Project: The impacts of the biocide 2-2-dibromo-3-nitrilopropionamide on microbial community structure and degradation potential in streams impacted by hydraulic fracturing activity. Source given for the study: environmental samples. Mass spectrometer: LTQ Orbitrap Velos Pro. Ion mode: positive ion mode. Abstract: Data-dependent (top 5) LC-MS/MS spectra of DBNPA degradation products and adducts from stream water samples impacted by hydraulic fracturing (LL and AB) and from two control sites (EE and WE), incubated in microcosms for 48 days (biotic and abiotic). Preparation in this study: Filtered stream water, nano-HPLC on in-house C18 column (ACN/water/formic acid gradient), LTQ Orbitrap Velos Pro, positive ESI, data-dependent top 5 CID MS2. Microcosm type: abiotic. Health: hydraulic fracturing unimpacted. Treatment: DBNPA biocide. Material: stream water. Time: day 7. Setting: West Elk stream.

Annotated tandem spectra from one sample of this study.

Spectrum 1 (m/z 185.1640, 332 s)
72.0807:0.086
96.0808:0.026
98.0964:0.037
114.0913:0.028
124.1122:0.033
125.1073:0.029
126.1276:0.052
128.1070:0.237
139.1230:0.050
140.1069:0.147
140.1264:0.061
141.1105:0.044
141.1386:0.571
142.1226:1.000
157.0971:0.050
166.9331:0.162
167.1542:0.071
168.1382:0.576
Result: The ion is C10H21N2O+.
Peak formulas, by exact mass: 72.0807: C4H10N+ | 126.1276: C8H16N+ | 128.1070: C7H14NO+ | 139.1230: C8H15N2+ | 140.1069: C8H14NO+ | 141.1386: C8H17N2+ | 142.1226: C8H16NO+ | 167.1542: C10H19N2+ | 168.1382: C10H18NO+

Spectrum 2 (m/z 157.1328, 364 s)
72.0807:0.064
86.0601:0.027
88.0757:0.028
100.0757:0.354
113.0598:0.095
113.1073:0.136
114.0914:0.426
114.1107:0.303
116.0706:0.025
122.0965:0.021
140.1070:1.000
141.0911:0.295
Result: The ion is C8H17N2O+.
Peak formulas, by exact mass: 72.0807: C4H10N+ | 100.0757: C5H10NO+ | 113.1073: C6H13N2+ | 114.0914: C6H12NO+ | 140.1070: C8H14NO+

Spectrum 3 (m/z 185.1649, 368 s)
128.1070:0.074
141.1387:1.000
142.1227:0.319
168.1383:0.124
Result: The ion is C10H21N2O+.
Peak formulas, by exact mass: 128.1070: C7H14NO+ | 141.1387: C8H17N2+ | 142.1227: C8H16NO+ | 168.1383: C10H18NO+

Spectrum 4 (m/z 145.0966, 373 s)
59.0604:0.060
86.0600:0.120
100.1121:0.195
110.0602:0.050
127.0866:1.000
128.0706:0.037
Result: Likely formula C6H12N2O2 ([M+H]+, ion C6H13N2O2+).
Peak formulas, by exact mass: 59.0604: C2H7N2+ | 86.0600: C4H8NO+ | 110.0602: C6H8NO+ | 127.0866: C6H11N2O+

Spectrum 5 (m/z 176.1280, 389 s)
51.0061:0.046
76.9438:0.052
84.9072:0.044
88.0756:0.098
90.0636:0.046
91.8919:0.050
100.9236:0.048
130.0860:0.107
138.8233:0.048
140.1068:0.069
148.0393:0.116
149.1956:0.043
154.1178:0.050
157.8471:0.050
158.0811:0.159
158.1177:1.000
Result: Likely formula C8H17NO3 ([M+H]+, ion C8H18NO3+).
Peak formulas, by exact mass: 88.0756: C4H10NO+ | 130.0860: C6H12NO2+ | 140.1068: C8H14NO+ | 158.1177: C8H16NO2+

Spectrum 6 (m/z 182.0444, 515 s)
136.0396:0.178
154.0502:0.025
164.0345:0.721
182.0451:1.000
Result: Likely formula C8H7NO4 ([M+H]+, ion C8H8NO4+).
Peak formulas, by exact mass: 136.0396: C7H6NO2+ | 164.0345: C8H6NO3+ | 182.0451: precursor

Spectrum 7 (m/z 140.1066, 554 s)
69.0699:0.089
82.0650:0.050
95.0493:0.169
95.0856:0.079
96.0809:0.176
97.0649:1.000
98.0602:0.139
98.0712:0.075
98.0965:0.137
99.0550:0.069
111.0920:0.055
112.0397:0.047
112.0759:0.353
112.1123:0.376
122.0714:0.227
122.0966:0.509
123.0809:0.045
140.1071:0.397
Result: The ion is C8H14NO+.
Peak formulas, by exact mass: 69.0699: C5H9+ | 82.0650: C5H8N+ | 95.0493: C6H7O+ | 95.0856: C7H11+ | 96.0809: C6H10N+ | 97.0649: C6H9O+ | 98.0602: C5H8NO+ | 98.0965: C6H12N+ | 112.0759: C6H10NO+ | 112.1123: C7H14N+ | 122.0966: C8H12N+ | 123.0809: C8H11O+ | 140.1071: precursor

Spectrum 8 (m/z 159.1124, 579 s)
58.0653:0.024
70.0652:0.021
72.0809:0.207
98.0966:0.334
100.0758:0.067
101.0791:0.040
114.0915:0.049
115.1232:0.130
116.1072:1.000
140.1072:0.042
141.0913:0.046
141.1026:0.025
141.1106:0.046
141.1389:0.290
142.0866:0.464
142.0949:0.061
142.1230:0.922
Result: Likely formula C7H14N2O2 ([M+H]+, ion C7H15N2O2+).
Peak formulas, by exact mass: 72.0809: C4H10N+ | 98.0966: C6H12N+ | 100.0758: C5H10NO+ | 114.0915: C6H12NO+ | 115.1232: C6H15N2+ | 116.1072: C6H14NO+ | 142.0866: C7H12NO2+
